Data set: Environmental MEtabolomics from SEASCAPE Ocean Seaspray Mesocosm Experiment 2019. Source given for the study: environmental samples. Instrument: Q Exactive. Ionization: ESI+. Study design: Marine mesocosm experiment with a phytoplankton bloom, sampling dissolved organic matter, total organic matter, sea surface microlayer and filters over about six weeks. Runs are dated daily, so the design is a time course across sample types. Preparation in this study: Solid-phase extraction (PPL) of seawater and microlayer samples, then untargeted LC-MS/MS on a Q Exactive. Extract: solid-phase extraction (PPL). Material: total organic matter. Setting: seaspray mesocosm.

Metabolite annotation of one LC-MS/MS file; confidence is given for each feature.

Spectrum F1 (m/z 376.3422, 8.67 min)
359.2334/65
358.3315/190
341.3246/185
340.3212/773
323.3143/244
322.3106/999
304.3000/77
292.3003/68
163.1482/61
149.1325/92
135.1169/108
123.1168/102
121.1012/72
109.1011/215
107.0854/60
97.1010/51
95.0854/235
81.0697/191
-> The ion is C21H46NO4+. Estimated probability 1.00.
Peak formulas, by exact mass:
  81.0697 C6H9+
  95.0854 C7H11+
  97.1010 C7H13+
  107.0854 C8H11+
  109.1011 C8H13+
  121.1012 C9H13+
  123.1168 C9H15+
  135.1169 C10H15+
  149.1325 C11H17+
  163.1482 C12H19+
  292.3003 C20H38N+ (loss of CH8O4)
  304.3000 C21H38N+ (loss of H8O4)
  322.3106 C21H40NO+ (loss of 3 H2O)
  340.3212 C21H42NO2+ (loss of 2 H2O)
  358.3315 C21H44NO3+ (loss of H2O)

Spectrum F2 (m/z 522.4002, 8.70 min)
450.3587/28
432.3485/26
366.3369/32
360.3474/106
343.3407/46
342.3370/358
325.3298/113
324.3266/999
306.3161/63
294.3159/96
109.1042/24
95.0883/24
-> Likely formula C27H55NO8 ([M+H]+, ion C27H56NO8+). Estimated probability 0.96.
Peak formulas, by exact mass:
  294.3159 C20H40N+
  324.3266 C21H42NO+
  342.3370 C21H44NO2+
  360.3474 C21H46NO3+

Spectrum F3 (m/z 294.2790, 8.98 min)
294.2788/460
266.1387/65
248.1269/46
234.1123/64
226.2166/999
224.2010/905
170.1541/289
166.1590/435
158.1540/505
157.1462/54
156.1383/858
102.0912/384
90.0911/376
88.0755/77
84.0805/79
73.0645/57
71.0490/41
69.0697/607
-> The ion is C19H36NO+. Estimated probability 0.96.
Peak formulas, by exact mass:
  69.0697 C5H9+
  71.0490 C4H7O+
  73.0645 C4H9O+
  84.0805 C5H10N+
  88.0755 C4H10NO+
  90.0911 C4H12NO+
  102.0912 C5H12NO+
  156.1383 C9H18NO+
  158.1540 C9H20NO+
  166.1590 C11H20N+
  170.1541 C10H20NO+
  224.2010 C14H26NO+ (loss of C5H10)
  226.2166 C14H28NO+ (loss of C5H8)
  294.2788 C19H36NO+ precursor

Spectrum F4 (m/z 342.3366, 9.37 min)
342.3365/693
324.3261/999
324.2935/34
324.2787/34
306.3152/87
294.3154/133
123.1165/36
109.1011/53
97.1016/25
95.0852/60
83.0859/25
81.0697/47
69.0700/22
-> The ion is C21H44NO2+. Estimated probability 1.00.
Peak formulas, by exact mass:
  81.0697 C6H9+
  95.0852 C7H11+
  109.1011 C8H13+
  294.3154 C20H40N+ (loss of CH4O2)
  306.3152 C21H40N+ (loss of 2 H2O)
  324.3261 C21H42NO+ (loss of H2O)
  342.3365 C21H44NO2+ precursor

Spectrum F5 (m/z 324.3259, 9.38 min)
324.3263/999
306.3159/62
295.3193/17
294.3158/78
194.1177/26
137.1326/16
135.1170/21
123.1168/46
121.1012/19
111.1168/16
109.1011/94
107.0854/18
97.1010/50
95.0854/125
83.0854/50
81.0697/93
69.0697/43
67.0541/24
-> The ion is C21H42NO+. Estimated probability 0.99. May be an in-source fragment of F4.
Peak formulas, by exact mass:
  67.0541 C5H7+
  69.0697 C5H9+
  81.0697 C6H9+
  83.0854 C6H11+
  95.0854 C7H11+
  97.1010 C7H13+
  107.0854 C8H11+
  109.1011 C8H13+
  111.1168 C8H15+
  121.1012 C9H13+
  123.1168 C9H15+
  135.1170 C10H15+
  137.1326 C10H17+
  294.3158 C20H40N+ (loss of CH2O)
  306.3159 C21H40N+ (loss of H2O)
  324.3263 C21H42NO+ precursor

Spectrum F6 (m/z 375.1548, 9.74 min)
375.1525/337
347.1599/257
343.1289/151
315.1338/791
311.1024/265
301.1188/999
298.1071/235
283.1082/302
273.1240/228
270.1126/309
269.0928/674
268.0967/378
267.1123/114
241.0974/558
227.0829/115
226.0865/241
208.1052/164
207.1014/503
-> Likely formula C19H22N2O6 ([M+H]+, ion C19H23N2O6+). Estimated probability 0.91.
Peak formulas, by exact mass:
  207.1014 C12H15O3+
  226.0865 C14H12NO2+
  241.0974 C14H13N2O2+
  267.1123 C16H15N2O2+
  268.0967 C16H14NO3+
  269.0928 C15H13N2O3+
  270.1126 C16H16NO3+
  273.1240 C15H17N2O3+
  283.1082 C16H15N2O3+ (loss of C3H8O3)
  298.1071 C17H16NO4+ (loss of C2H7NO2)
  301.1188 C16H17N2O4+ (loss of C3H6O2)
  311.1024 C17H15N2O4+ (loss of C2H8O2)
  315.1338 C17H19N2O4+ (loss of C2H4O2)
  343.1289 C18H19N2O5+ (loss of CH4O)
  347.1599 C18H23N2O5+ (loss of CO)
  375.1525 C19H23N2O6+ precursor

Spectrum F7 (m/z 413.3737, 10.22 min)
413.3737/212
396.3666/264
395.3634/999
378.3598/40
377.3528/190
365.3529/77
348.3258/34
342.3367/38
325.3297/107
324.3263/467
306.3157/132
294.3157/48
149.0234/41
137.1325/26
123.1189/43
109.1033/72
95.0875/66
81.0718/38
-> Likely formula C24H48N2O3 ([M+H]+, ion C24H49N2O3+). Estimated probability 0.95.
Peak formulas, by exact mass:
  294.3157 C20H40N+
  306.3157 C21H40N+
  324.3263 C21H42NO+ (loss of C3H7NO2)
  365.3529 C23H45N2O+ (loss of CH4O2)
  377.3528 C24H45N2O+ (loss of 2 H2O)
  395.3634 C24H47N2O2+ (loss of H2O)
  413.3737 C24H49N2O3+ precursor

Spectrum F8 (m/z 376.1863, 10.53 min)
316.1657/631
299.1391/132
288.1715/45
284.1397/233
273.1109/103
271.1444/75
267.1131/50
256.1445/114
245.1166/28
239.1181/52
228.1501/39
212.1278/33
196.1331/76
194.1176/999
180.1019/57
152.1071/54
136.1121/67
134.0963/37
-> The ion is C19H26N3O5+. Estimated probability 0.92.
Peak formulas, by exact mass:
  136.1121 C9H14N+
  152.1071 C9H14NO+
  180.1019 C10H14NO2+
  194.1176 C11H16NO2+
  196.1331 C11H18NO2+
  239.1181 C15H15N2O+
  256.1445 C15H18N3O+
  267.1131 C16H15N2O2+
  271.1444 C16H19N2O2+
  273.1109 C14H15N3O3+•
  284.1397 C16H18N3O2+ (loss of C3H8O3)
  288.1715 C16H22N3O2+ (loss of C3H4O3)
  299.1391 C17H19N2O3+ (loss of C2H7NO2)
  316.1657 C17H22N3O3+ (loss of C2H4O2)

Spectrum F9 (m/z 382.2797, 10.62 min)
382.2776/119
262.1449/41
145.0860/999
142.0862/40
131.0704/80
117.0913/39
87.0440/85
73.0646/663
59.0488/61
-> Likely formula C18H36O7 ([M+NH4]+, ion C18H40NO7+). Estimated probability 0.81.
Peak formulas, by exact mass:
  59.0488 C3H7O+
  73.0646 C4H9O+
  87.0440 C4H7O2+
  131.0704 C6H11O3+
  145.0860 C7H13O3+
  382.2776 C18H40NO7+ precursor

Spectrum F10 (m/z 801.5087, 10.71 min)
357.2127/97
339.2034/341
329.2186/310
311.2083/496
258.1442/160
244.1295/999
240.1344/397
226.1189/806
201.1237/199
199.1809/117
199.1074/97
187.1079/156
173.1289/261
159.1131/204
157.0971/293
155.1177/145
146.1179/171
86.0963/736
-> The ion is C37H69N8O11+. Estimated probability 0.94.
Peak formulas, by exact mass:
  86.0963 C5H12N+
  146.1179 C7H16NO2+
  155.1177 C8H15N2O+
  157.0971 C7H13N2O2+
  159.1131 C7H15N2O2+
  173.1289 C8H17N2O2+
  187.1079 C8H15N2O3+
  199.1074 C9H15N2O3+
  199.1809 C11H23N2O+
  201.1237 C9H17N2O3+
  226.1189 C10H16N3O3+
  240.1344 C11H18N3O3+
  258.1442 C11H20N3O4+
  311.2083 C15H27N4O3+

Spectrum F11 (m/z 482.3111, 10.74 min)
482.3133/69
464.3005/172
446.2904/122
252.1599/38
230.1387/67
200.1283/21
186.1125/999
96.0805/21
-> The ion is C26H44NO7+. Estimated probability 0.99.
Peak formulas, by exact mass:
  186.1125 C9H16NO3+
  230.1387 C11H20NO4+
  446.2904 C26H40NO5+ (loss of 2 H2O)
  464.3005 C26H42NO6+ (loss of H2O)
  482.3133 C26H44NO7+ precursor

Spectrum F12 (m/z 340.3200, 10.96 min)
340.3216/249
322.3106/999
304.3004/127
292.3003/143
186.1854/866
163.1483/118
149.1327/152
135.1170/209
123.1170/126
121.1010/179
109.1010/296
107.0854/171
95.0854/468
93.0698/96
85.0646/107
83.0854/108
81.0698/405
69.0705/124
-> Ion formula probably C21H42NO2+. Estimated probability 0.79.
Peak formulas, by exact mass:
  69.0705 C5H9+
  81.0698 C6H9+
  83.0854 C6H11+
  85.0646 C5H9O+
  93.0698 C7H9+
  95.0854 C7H11+
  107.0854 C8H11+
  109.1010 C8H13+
  121.1010 C9H13+
  123.1170 C9H15+
  135.1170 C10H15+
  149.1327 C11H17+
  163.1483 C12H19+
  186.1854 C11H24NO+
  292.3003 C20H38N+ (loss of CH4O2)
  304.3004 C21H38N+ (loss of 2 H2O)
  322.3106 C21H40NO+ (loss of H2O)
  340.3216 C21H42NO2+ precursor

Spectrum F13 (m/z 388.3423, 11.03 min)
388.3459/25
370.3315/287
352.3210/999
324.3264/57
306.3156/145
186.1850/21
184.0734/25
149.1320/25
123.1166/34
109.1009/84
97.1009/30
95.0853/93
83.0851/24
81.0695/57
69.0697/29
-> Likely formula C22H45NO4 ([M+H]+, ion C22H46NO4+). Estimated probability 0.94.
Peak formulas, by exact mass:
  81.0695 C6H9+
  95.0853 C7H11+
  109.1009 C8H13+
  306.3156 C21H40N+ (loss of CH6O4)
  324.3264 C21H42NO+ (loss of CH2O2 + H2O)
  352.3210 C22H42NO2+ (loss of 2 H2O)
  370.3315 C22H44NO3+ (loss of H2O)
  388.3459 C22H46NO4+ precursor

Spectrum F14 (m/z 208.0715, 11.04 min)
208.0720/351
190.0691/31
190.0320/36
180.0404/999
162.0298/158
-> Likely formula C9H9N3O3 ([M+H]+, ion C9H10N3O3+). Estimated probability 0.98.
Peak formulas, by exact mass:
  162.0298 C7H4N3O2+ (loss of C2H6O)
  180.0404 C7H6N3O3+ (loss of C2H4)
  208.0720 C9H10N3O3+ precursor

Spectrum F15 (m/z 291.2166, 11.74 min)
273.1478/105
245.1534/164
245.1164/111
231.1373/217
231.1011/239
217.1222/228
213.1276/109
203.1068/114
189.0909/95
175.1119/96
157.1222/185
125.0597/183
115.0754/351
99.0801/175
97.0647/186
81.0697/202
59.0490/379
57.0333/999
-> Likely formula C15H30O5 ([M+H]+, ion C15H31O5+). Estimated probability 0.91.
Peak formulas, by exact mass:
  57.0333 C3H5O+
  59.0490 C3H7O+
  81.0697 C6H9+
  97.0647 C6H9O+
  99.0801 C6H11O+
  115.0754 C6H11O2+
  125.0597 C7H9O2+
  157.1222 C9H17O2+
  175.1119 C12H15O+
Candidates, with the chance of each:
  C=CCOCC(C)OCC(C)OCC(C)OCC(C)O as [M+H]+ 24%
  2-[2-[2-(2-prop-2-enoxypropoxy)propoxy]propoxy]propan-1-ol, C=CCOC(C)COC(C)COC(C)COC(C)CO as [M+H]+ 8%
  PPG (5), CC(O)COC(C)COC(C)COC(C)COC(C)CO as [M+H-H2O]+ 4%
  something else 64%

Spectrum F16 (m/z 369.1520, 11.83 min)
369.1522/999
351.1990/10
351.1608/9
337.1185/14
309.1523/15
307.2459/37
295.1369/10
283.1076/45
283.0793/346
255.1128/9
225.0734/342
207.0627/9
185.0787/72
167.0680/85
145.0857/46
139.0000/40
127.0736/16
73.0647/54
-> Likely formula C16H26O8 ([M+Na]+, ion C16H26NaO8+). Estimated probability 0.99.
Peak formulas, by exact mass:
  73.0647 C4H9O+
  127.0736 C5H12NaO2+
  139.0000 C4H4NaO4+
  145.0857 C7H13O3+
  167.0680 C7H12NaO3+
  185.0787 C7H14NaO4+
  225.0734 C9H14NaO5+
  283.0793 C11H16NaO7+ (loss of C5H10O)
  369.1522 C16H26NaO8+ precursor

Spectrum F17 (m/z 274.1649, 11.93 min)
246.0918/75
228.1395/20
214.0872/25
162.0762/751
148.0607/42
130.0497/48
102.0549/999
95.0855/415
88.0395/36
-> Likely formula C13H23NO5 ([M+H]+, ion C13H24NO5+). Estimated probability 0.97.
Peak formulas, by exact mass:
  95.0855 C7H11+
  102.0549 C4H8NO2+
  130.0497 C5H8NO3+
  148.0607 C5H10NO4+
  162.0762 C6H12NO4+

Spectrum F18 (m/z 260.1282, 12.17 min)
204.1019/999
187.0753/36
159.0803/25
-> Likely formula C15H17NO3 ([M+H]+, ion C15H18NO3+). Estimated probability 0.98.
Peak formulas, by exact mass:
  204.1019 C12H14NO2+ (loss of C3H4O)

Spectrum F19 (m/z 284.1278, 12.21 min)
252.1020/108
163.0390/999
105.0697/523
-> Likely formula C17H17NO3 ([M+H]+, ion C17H18NO3+). Estimated probability 1.00.
Peak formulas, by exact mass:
  105.0697 C8H9+
  163.0390 C9H7O3+
  252.1020 C16H14NO2+ (loss of CH4O)
Candidates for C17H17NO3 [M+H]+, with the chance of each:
  methyl 2-(2-phenylethylcarbamoyl)benzoate, COC(=O)c1ccccc1C(=O)NCCc1ccccc1 30%
  3-(3,4-dihydroxyphenyl)-N-(2-phenylethyl)prop-2-enamide, O=C(C=Cc1ccc(O)c(O)c1)NCCc1ccccc1 4%
  methyl 4-(2-phenylethylcarbamoyl)benzoate, COC(=O)c1ccc(C(=O)NCCc2ccccc2)cc1 4%
  something else 62%

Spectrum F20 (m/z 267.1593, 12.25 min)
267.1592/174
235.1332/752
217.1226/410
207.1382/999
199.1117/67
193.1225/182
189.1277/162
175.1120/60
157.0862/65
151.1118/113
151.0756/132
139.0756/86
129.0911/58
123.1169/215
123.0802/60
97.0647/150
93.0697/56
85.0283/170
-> Likely formula C15H22O4 ([M+H]+, ion C15H23O4+). Estimated probability 0.80.
Peak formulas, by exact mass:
  85.0283 C4H5O2+
  93.0697 C7H9+
  97.0647 C6H9O+
  123.0802 C8H11O+
  123.1169 C9H15+
  129.0911 C7H13O2+
  139.0756 C8H11O2+
  151.0756 C9H11O2+
  151.1118 C10H15O+
  157.0862 C8H13O3+
  175.1120 C12H15O+ (loss of C3H8O3)
  189.1277 C13H17O+ (loss of C2H6O3)
  193.1225 C12H17O2+ (loss of C3H6O2)
  199.1117 C14H15O+ (loss of CH8O3)
  207.1382 C13H19O2+ (loss of C2H4O2)
  217.1226 C14H17O2+ (loss of CH6O2)
  235.1332 C14H19O3+ (loss of CH4O)
  267.1592 C15H23O4+ precursor
